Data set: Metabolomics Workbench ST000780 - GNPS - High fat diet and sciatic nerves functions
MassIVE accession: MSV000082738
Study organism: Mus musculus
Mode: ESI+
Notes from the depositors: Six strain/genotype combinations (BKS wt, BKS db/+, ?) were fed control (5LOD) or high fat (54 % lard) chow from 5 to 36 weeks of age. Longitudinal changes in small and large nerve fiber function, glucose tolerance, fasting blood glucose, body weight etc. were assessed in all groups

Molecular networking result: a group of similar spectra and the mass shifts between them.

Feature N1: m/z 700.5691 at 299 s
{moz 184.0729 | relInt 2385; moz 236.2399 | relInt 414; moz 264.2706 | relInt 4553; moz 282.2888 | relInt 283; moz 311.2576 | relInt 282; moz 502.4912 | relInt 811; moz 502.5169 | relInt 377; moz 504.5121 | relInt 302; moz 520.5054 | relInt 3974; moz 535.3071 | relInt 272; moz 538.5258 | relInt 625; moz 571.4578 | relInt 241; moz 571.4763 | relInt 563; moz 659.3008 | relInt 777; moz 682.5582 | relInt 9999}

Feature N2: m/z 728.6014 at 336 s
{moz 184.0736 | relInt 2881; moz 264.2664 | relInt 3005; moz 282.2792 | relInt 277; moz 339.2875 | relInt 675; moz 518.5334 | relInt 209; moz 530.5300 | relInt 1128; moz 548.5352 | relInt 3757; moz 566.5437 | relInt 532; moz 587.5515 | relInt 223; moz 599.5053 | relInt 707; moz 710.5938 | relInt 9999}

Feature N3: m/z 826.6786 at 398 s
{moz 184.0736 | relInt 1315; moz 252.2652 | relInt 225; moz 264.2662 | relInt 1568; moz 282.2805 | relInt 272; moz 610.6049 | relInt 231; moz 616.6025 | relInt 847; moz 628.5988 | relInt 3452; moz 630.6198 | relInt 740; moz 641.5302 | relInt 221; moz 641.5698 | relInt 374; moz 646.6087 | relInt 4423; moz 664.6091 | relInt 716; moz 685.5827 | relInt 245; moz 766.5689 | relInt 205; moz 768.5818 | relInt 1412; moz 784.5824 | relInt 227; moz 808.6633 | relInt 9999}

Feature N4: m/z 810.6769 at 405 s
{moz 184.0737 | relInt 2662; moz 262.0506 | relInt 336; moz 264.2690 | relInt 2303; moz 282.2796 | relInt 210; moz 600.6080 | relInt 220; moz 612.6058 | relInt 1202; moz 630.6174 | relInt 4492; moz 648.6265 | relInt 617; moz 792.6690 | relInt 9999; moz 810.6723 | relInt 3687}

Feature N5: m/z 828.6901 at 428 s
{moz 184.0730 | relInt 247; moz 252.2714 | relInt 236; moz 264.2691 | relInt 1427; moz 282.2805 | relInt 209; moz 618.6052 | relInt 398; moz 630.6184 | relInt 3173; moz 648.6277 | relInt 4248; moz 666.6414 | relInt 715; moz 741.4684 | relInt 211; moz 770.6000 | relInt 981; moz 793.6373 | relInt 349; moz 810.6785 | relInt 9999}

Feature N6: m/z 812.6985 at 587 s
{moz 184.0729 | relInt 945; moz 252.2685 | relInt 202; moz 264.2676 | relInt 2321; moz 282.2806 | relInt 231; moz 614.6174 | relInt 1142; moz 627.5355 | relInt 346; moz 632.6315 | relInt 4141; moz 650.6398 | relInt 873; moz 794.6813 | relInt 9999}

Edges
N6 = N4 +H2 (2.0216)
N5 = N6 +O (15.9916)
N6 = N1 +C8H16 (112.1294)
N4 = N2 +C6H10 (82.0755)
N5 = N3 +H2 (2.0115)

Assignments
N6: Likely formula C48H93NO8 ([M+H]+, ion C48H94NO8+).
N4: The ion is C48H92NO8+.
N5: The ion is C48H94NO9+.
N1: Fragments are those of a hexosylceramide. Mass fits HexCer 18:1;O2/16:0, C40H77NO8, as [M+H]+.
N2: [M+H]+ of HexCer 36:1;O2, C42H81NO8.
N3: Likely formula C48H91NO9 ([M+H]+, ion C48H92NO9+).
